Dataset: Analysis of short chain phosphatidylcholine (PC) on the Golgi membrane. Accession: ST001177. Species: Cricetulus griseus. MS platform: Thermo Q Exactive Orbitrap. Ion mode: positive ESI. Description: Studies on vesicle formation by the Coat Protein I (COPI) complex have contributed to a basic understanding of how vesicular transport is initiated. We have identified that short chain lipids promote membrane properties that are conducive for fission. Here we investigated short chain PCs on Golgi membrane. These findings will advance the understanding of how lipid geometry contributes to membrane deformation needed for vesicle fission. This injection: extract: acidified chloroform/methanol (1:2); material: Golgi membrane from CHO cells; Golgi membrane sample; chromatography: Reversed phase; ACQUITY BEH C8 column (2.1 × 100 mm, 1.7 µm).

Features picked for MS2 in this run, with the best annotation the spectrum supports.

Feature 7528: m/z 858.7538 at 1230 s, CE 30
67.0550 48 C5H7+
69.0706 52 C5H9+
71.0862 34 C5H11+
79.0548 15 C6H7+
81.0704 98 C6H9+
83.0860 59 C6H11+
85.1017 21 C6H13+
93.0702 32 C7H9+
95.0859 100 C7H11+
97.1015 50 C7H13+
107.0857 24 C8H11+
109.1013 78 C8H13+
111.1170 28 C8H15+
121.1012 55 C9H13+
123.1168 42
135.1167 41 C10H15+
137.1323 25 C10H17+
149.1322 30 C11H17+
163.1478 15 C12H19+
561.4868 29 C36H65O4+
573.4865 21
587.5020 22
Annotation: Tentative composition C54H100NO6+.

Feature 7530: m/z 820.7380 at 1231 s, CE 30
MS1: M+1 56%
57.0707 46 C4H9+
67.0549 33 C5H7+
69.0706 50 C5H9+
71.0862 48 C5H11+
81.0704 73 C6H9+
83.0860 61 C6H11+
85.1017 33 C6H13+
95.0859 100 C7H11+
97.1015 53 C7H13+
109.1013 65 C8H13+
111.1170 30 C8H15+
121.1012 42 C9H13+
123.1168 40
135.1167 38 C10H15+
137.1323 23 C10H17+
237.2208 24 C16H29O+
265.2520 20
521.4557 63 C33H61O4+
547.4707 24
549.4867 65 C35H65O4+
550.4902 25
575.5023 36 C37H67O4+
Annotation: Lipid: TG 48:2 (C51H94O6, [M+NH4]+). Sum composition; the individual chains are not resolved.

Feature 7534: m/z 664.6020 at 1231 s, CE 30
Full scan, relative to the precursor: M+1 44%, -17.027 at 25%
57.0707 41 C4H9+
69.0706 18 C5H9+
71.0862 40 C5H11+
81.0704 25 C6H9+
83.0860 27 C6H11+
85.1017 32 C6H13+
95.0859 35 C7H11+
97.1015 25 C7H13+
109.1014 42 C8H13+
111.1170 19 C8H15+
121.1012 19 C9H13+
123.1168 27
135.1167 40 C10H15+
147.1166 44 C11H15+
149.1323 24 C11H17+
161.1323 46 C12H17+
175.1479 22 C13H19+
215.1791 15 C16H23+
243.2103 17 C18H27+
369.3508 100
370.3543 30
495.2649 22
Annotation: Fragments are those of a cholesteryl ester. Mass fits CE 18:3, C45H74O2, as [M+NH4]+. Double-bond position and branching are not determined.

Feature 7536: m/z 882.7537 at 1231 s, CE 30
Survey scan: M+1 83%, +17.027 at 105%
67.0549 37 C5H7+
69.0706 48 C5H9+
71.0862 50 C5H11+
79.0548 18 C6H7+
81.0704 84 C6H9+
83.0861 51 C6H11+
85.1017 37 C6H13+
91.0547 23 C7H7+
93.0703 29 C7H9+
95.0859 100 C7H11+
97.1015 34 C7H13+
107.0858 26 C8H11+
109.1013 65 C8H13+
111.1170 19 C8H15+
117.0699 18 C9H9+
119.0857 23 C9H11+
121.1012 39 C9H13+
123.1168 41
131.0854 24 C10H11+
133.1012 18 C10H13+
135.1167 32 C10H15+
197.0807 33 C10H13O4+
Annotation: Tentative composition C56H100NO6+.

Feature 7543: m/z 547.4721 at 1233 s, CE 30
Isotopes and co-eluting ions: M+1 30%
55.0551 27 C4H7+
57.0707 56 C4H9+
67.0550 45 C5H7+
69.0706 73 C5H9+
71.0862 41 C5H11+
79.0548 10 C6H7+
81.0704 88 C6H9+
83.0861 72 C6H11+
85.1017 26 C6H13+
93.0703 21 C7H9+
95.0859 100 C7H11+
97.1015 49 C7H13+
107.0857 19 C8H11+
109.1014 51 C8H13+
111.1170 25 C8H15+
121.1012 50 C9H13+
123.1169 32
135.1167 44 C10H15+
137.1324 16 C10H17+
149.1323 16 C11H17+
237.2209 8 C16H29O+
547.4724 9 C35H63O4+ precursor
Annotation: Likely formula C35H64O5 ([M+H-H2O]+, ion C35H63O4+). Class: Glycerolipids.

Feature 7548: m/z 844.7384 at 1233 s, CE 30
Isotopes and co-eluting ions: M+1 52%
67.0550 41 C5H7+
69.0706 48 C5H9+
71.0862 28 C5H11+
81.0704 75 C6H9+
83.0860 61 C6H11+
85.1017 21 C6H13+
93.0702 18 C7H9+
95.0859 93 C7H11+
97.1015 55 C7H13+
107.0857 19 C8H11+
109.1013 60 C8H13+
111.1170 25 C8H15+
121.1012 55 C9H13+
123.1168 38
135.1167 44 C10H15+
137.1323 22 C10H17+
149.1323 23 C11H17+
237.2208 32 C16H29O+
265.2520 20
547.4711 72 C35H63O4+
549.4866 24
575.5023 100 C37H67O4+
Annotation: Level 3: TG 50:4 | C53H94O6 | [M+NH4]+.

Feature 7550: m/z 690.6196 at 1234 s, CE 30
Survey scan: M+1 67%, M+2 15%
57.0707 23 C4H9+
69.0706 13 C5H9+
71.0862 24 C5H11+
81.0704 18 C6H9+
83.0860 19 C6H11+
85.1017 15 C6H13+
95.0859 26 C7H11+
97.1015 18 C7H13+
109.1014 33 C8H13+
111.1169 15 C8H15+
121.1012 15 C9H13+
123.1168 20
135.1167 34 C10H15+
147.1166 44 C11H15+
149.1323 20 C11H17+
161.1322 44 C12H17+
175.1478 21 C13H19+
189.1634 12 C14H21+
215.1791 13 C16H23+
243.2102 15
369.3507 100
370.3541 28
Annotation: Level 3: CE 20:4 | C47H76O2 | [M+NH4]+.

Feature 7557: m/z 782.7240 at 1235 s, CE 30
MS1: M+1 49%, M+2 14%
57.0707 88 C4H9+
67.0549 21 C5H7+
69.0706 31 C5H9+
71.0862 90 C5H11+
81.0704 59 C6H9+
83.0861 44 C6H11+
85.1017 65 C6H13+
95.0859 100 C7H11+
97.1015 34 C7H13+
109.1014 66 C8H13+
111.1170 22 C8H15+
123.1168 39
137.1323 19 C10H17+
211.2053 25 C14H27O+
239.2364 22 C16H31O+
495.4391 14
509.4558 70 C32H61O4+
510.4590 25
523.4713 44 C33H63O4+
524.4742 15
537.4870 51 C34H65O4+
538.4901 20
Annotation: [M+NH4]+ of TG 45:0, C48H92O6 (rule-based lipid annotation). Only the total of carbons and double bonds is known.

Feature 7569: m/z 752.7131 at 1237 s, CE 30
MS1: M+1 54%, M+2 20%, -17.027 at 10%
55.0551 9 C4H7+
57.0343 40 C3H5O+
57.0707 95 C4H9+
58.0740 4
67.0549 7 C5H7+
69.0706 28 C5H9+
71.0862 100 C5H11+
81.0704 13 C6H9+
83.0860 30 C6H11+
85.1016 77 C6H13+
95.0858 18 C7H11+
97.1015 30 C7H13+
99.1171 12 C7H15+
109.1013 15 C8H13+
111.1170 16 C8H15+
113.1326 7 C8H17+
121.1012 6 C9H13+
123.1168 9
125.1325 6 C9H17+
137.1323 5 C10H17+
183.1742 6 C12H23O+
493.4241 9
Annotation: Tentative composition C47H94NO5+.

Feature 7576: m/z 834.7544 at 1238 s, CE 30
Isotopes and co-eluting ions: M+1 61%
67.0549 35 C5H7+
69.0706 49 C5H9+
71.0862 41 C5H11+
81.0704 78 C6H9+
83.0860 69 C6H11+
85.1016 32 C6H13+
95.0859 100 C7H11+
97.1015 60 C7H13+
109.1013 65 C8H13+
111.1170 30 C8H15+
121.1012 41 C9H13+
123.1168 36
135.1167 42 C10H15+
137.1323 22 C10H17+
149.1323 20 C11H17+
265.2520 18
535.4711 54 C34H63O4+
536.4744 21
549.4864 33
561.4863 20
563.5024 47 C36H67O4+
575.5022 21
Annotation: Lipid: TG 49:2 (C52H96O6, [M+NH4]+).

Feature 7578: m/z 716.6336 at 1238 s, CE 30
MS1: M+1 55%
57.0707 15 C4H9+
71.0862 20 C5H11+
81.0704 21 C6H9+
83.0860 20 C6H11+
85.1016 12 C6H13+
95.0858 26 C7H11+
97.1015 16 C7H13+
109.1013 32 C8H13+
111.1170 15 C8H15+
121.1012 14 C9H13+
123.1168 18
135.1166 36 C10H15+
147.1165 48 C11H15+
149.1323 18 C11H17+
161.1322 45 C12H17+
175.1478 23 C13H19+
189.1635 13 C14H21+
215.1790 13 C16H23+
243.2102 18 C18H27+
259.2414 14
369.3506 100
370.3540 32
Annotation: Lipid: CE 22:5 (C49H78O2, [M+NH4]+).

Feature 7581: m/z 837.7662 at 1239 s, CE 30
67.0549 41 C5H7+
69.0706 55 C5H9+
71.0862 51 C5H11+
81.0704 82 C6H9+
83.0860 72 C6H11+
85.1016 35 C6H13+
95.0859 100 C7H11+
96.0892 21
97.1015 57 C7H13+
109.1013 62 C8H13+
111.1169 30 C8H15+
121.1012 41 C9H13+
123.1168 37
135.1166 43 C10H15+
137.1322 21 C10H17+
149.1322 16 C11H17+
535.4707 18 C29H63N2O6+
536.4744 38
550.4898 25
562.4900 19
563.5003 18 C31H67N2O6+
564.5053 33
Annotation: Composition C51H101N2O6+; not identified further. Another ion of the same compound would help confirm this.
